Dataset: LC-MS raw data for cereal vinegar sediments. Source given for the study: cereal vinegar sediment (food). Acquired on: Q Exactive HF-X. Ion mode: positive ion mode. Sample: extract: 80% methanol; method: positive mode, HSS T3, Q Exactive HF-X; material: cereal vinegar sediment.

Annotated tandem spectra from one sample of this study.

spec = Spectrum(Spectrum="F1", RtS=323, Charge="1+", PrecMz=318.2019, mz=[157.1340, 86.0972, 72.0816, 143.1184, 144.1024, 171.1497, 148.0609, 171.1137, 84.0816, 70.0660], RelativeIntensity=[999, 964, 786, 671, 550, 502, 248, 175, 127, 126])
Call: C14H28N3O5+; most likely C14H27N3O5 as [M+H]+. No structure assigned. Confidence 0.95.

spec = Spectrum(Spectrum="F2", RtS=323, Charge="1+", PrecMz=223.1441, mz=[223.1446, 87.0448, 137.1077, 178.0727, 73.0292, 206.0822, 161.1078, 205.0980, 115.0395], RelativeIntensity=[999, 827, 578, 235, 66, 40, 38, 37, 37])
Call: Ion formula C12H19N2O2+; adduct and structure open. Confidence 0.97.

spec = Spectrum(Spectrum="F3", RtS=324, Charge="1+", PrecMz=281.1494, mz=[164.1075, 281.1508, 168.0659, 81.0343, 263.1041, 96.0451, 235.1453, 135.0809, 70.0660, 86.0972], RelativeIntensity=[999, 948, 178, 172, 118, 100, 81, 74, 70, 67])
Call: Ion formula C14H21N2O4+; adduct and structure open. Likely class: Carboxylic acids and derivatives. Confidence 0.98.

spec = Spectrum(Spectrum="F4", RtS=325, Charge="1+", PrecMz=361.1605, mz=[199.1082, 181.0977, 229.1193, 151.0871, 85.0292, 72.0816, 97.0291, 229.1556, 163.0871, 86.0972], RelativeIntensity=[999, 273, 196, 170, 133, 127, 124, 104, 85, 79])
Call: Fragment formulas: 229.1193 C10H17N2O4+, 199.1082 C9H15N2O3+, 181.0977 C9H13N2O2+. Ion formula probably C15H25N2O8+. Confidence 0.56.

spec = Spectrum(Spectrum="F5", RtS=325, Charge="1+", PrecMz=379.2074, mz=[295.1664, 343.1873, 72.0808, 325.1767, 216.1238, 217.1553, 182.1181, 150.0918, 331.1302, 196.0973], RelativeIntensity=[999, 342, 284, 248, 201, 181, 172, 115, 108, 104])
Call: Peaks explained: 343.1873 C16H27N2O6+, 295.1664 C15H23N2O4+. C16H31N2O8+; most likely C16H30N2O8 as [M+H]+. No structure assigned. Likely class: Carboxylic acids and derivatives. Confidence 0.96.
Candidates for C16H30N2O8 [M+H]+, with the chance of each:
  CC(C)C(NC(=O)C(NCC(=O)C(O)C(O)C(O)CO)C(C)C)C(=O)O (in silico): 0.12
  CC(C)C(NC(=O)C(NCC1(O)OC(CO)C(O)C1O)C(C)C)C(=O)O (in silico): 0.04
  not listed: 0.84

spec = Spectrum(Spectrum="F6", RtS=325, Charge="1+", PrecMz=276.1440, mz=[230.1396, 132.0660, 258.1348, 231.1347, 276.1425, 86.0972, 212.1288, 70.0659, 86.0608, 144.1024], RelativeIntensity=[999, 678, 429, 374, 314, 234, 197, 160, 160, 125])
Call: Ion formula C12H22NO6+; adduct and structure open. Confidence 0.96.

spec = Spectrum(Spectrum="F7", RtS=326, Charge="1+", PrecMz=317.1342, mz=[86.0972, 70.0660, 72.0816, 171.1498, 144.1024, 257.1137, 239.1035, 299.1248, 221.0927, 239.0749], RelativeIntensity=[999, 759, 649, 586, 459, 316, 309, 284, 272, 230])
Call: Assigned ions: 86.0972 C5H12N+, 70.0660 C4H8N+. Ion formula probably C13H21N2O7+. Confidence 0.84.

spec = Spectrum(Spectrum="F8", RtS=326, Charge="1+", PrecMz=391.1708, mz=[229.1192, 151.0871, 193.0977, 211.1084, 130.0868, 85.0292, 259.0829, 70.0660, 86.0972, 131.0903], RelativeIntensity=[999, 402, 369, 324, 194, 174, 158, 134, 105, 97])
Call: C16H27N2O9+; most likely C16H26N2O9 as [M+H]+. No structure assigned. Confidence 0.97.

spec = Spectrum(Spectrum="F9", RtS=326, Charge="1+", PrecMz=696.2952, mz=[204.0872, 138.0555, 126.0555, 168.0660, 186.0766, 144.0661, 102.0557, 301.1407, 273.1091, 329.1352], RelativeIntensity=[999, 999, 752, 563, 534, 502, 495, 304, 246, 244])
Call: C27H46N5O16+; most likely C27H45N5O16 as [M+H]+. No structure assigned. Likely class: Saccharolipids. Confidence 1.00.

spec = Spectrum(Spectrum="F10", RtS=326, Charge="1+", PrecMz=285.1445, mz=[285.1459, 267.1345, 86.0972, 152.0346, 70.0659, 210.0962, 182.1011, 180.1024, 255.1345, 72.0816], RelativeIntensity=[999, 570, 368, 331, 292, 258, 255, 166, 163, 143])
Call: Ion formula C13H21N2O5+; adduct and structure open. Confidence 0.95.

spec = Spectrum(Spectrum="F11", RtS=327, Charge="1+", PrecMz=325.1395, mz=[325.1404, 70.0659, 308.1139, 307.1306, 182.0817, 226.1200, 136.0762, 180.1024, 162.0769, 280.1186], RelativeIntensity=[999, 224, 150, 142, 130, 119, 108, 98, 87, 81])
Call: Fragments: 308.1139 C15H18NO6+, 70.0659 C4H8N+. Ion formula C15H21N2O6+; adduct and structure open. Confidence 0.95.

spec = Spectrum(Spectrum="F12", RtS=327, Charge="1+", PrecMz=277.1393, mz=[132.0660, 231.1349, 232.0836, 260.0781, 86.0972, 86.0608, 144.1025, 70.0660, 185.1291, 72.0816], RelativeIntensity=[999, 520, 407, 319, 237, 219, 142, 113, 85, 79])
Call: Fragment formulas: 232.0836 C9H14NO6+, 231.1349 C10H19N2O4+, 132.0660 C5H10NO3+, 86.0972 C5H12N+. C11H21N2O6+; most likely C11H20N2O6 as [M+H]+. No structure assigned. Confidence 1.00.

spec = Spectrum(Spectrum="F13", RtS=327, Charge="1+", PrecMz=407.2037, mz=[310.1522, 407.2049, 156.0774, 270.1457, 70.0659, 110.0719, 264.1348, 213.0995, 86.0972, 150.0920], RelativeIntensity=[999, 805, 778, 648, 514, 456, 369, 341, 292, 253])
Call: Main product ions: 310.1522 C13H20N5O4+, 270.1457 C12H20N3O4+, 264.1348 C13H18N3O3+, 156.0774 C6H10N3O2+, 110.0719 C5H8N3+, 70.0659 C4H8N+. C18H27N6O5+; most likely C18H26N6O5 as [M+H]+. No structure assigned. Likely class: Polypeptides. Confidence 1.00.
Candidates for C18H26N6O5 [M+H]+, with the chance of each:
  O=C(CNC(=O)C1CCCN1C(=O)C1CCCN1)NC(Cc1cnc[nH]1)C(=O)O (in silico): 0.10
  not listed: 0.90

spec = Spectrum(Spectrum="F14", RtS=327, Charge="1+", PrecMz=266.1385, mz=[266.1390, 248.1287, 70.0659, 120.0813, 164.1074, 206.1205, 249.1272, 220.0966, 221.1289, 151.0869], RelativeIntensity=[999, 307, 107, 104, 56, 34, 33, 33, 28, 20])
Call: Ion formula C14H20NO4+; adduct and structure open. Confidence 0.96.

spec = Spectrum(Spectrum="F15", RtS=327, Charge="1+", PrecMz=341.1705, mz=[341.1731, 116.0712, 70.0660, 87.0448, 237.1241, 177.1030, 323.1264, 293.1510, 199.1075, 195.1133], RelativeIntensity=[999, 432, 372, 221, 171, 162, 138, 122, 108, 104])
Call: Ion formula probably C16H25N2O6+. Confidence 0.89.

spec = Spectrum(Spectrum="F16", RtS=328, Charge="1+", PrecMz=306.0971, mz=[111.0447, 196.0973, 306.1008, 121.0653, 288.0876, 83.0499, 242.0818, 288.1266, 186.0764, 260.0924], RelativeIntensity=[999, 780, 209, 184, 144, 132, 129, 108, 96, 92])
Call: Ion formula C15H16NO6+; adduct and structure open. Confidence 0.99.

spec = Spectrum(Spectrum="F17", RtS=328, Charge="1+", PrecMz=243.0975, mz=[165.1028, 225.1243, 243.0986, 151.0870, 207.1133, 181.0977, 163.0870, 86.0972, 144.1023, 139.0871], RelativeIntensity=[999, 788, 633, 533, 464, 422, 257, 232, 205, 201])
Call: Assigned ions: 181.0977 C9H13N2O2+, 165.1028 C9H13N2O+, 163.0870 C9H11N2O+, 151.0870 C8H11N2O+, 144.1023 C7H14NO2+, 86.0972 C5H12N+. Ion formula C10H15N2O5+; adduct and structure open. Confidence 0.99.

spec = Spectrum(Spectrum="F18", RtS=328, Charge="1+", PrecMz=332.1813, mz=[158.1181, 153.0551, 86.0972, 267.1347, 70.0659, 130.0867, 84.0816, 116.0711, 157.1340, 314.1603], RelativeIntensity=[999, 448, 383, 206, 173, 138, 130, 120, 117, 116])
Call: Assigned ions: 267.1347 C13H19N2O4+, 158.1181 C8H16NO2+, 153.0551 C8H9O3+, 130.0867 C6H12NO2+, 86.0972 C5H12N+, 70.0659 C4H8N+. C14H26N3O6+; most likely C14H25N3O6 as [M+H]+. No structure assigned. Confidence 0.99.

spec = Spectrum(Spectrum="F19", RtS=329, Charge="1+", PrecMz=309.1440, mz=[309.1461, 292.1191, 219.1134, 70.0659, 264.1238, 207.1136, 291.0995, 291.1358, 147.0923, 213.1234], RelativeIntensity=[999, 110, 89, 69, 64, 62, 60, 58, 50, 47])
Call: Fragments: 292.1191 C15H18NO5+, 219.1134 C12H15N2O2+, 70.0659 C4H8N+. Ion formula probably C15H21N2O5+. Confidence 0.72.

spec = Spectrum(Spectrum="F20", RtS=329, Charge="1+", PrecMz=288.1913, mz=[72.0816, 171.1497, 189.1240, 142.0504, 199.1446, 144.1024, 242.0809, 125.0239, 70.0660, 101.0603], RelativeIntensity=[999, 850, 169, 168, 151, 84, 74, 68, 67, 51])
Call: C13H26N3O4+; most likely C13H25N3O4 as [M+H]+. No structure assigned. Confidence 0.99.

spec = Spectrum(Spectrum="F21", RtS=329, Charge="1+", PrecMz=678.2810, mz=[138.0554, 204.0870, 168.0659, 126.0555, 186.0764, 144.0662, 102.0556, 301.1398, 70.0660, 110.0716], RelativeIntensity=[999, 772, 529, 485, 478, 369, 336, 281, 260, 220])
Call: C27H44N5O15+; most likely C27H43N5O15 as [M+H]+. No structure assigned. Confidence 0.97.

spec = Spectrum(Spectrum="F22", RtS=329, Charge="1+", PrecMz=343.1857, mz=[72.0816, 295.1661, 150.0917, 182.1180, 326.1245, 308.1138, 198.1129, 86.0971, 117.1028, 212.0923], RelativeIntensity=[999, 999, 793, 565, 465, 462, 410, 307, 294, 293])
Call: Ion formula probably C16H27N2O6+. Confidence 0.55.

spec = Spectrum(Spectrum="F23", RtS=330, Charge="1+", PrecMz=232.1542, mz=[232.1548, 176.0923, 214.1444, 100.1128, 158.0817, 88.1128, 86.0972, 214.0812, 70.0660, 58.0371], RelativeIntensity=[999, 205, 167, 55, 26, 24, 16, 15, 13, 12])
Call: Ion formula C11H22NO4+; adduct and structure open. Confidence 0.99.

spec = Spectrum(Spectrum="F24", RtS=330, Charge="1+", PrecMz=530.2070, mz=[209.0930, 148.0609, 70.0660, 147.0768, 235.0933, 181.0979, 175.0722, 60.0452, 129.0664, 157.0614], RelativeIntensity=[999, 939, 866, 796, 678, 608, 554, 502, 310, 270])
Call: C21H32N5O11+; most likely C21H31N5O11 as [M+H]+. No structure assigned. Likely class: Polypeptides. Confidence 0.96.

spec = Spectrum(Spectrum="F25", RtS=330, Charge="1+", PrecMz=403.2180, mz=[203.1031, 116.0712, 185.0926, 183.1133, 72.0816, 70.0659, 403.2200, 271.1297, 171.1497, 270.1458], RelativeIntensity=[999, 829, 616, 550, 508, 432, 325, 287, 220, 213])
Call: C17H31N4O7+; most likely C17H30N4O7 as [M+H]+. No structure assigned. Likely class: Polypeptides. Confidence 1.00.

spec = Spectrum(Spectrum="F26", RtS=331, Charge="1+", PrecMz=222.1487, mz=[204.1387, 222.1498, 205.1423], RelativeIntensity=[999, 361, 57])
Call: Ion formula C13H20NO2+; adduct and structure open. Confidence 0.96.

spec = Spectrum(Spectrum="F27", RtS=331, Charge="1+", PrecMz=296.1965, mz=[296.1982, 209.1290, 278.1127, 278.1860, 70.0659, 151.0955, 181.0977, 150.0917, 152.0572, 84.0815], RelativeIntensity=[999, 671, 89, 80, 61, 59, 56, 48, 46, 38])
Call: Ion C15H26N3O3+; neutral C15H25N3O3, RDBE 5; structure open.

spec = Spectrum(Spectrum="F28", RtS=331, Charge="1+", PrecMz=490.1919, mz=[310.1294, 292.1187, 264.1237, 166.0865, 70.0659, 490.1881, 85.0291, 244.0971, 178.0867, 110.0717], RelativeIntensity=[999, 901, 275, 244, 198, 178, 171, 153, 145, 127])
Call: C21H32NO12+; most likely C21H31NO12 as [M+H]+. No structure assigned. Confidence 0.95.
Candidates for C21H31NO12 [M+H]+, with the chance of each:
  O=C(O)C(Cc1ccccc1)NCC1(O)OCC(O)C(OC2OC(CO)C(O)C(O)C2O)C1O: 0.19
  O=C(O)C(Cc1ccccc1)NCC1(O)OC(CO)C(OC2OC(CO)C(O)C(O)C2O)C1O (in silico): 0.05
  not listed: 0.76

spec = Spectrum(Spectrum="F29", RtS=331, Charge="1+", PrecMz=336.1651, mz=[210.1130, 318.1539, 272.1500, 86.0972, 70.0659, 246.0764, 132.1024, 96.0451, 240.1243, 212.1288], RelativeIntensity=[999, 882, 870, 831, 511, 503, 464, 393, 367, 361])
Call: Assigned ions: 272.1500 C13H22NO5+, 210.1130 C11H16NO3+, 132.1024 C6H14NO2+, 96.0451 C5H6NO+, 86.0972 C5H12N+, 70.0659 C4H8N+. C14H26NO8+; most likely C14H25NO8 as [M+H]+. No structure assigned. Confidence 1.00.

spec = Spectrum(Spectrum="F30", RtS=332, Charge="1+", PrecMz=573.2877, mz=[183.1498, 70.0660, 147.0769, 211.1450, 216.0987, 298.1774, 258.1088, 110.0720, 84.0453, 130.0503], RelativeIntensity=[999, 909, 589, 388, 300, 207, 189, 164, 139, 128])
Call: C24H41N6O10+; most likely C24H40N6O10 as [M+H]+. No structure assigned. Likely class: Polypeptides. Confidence 1.00.
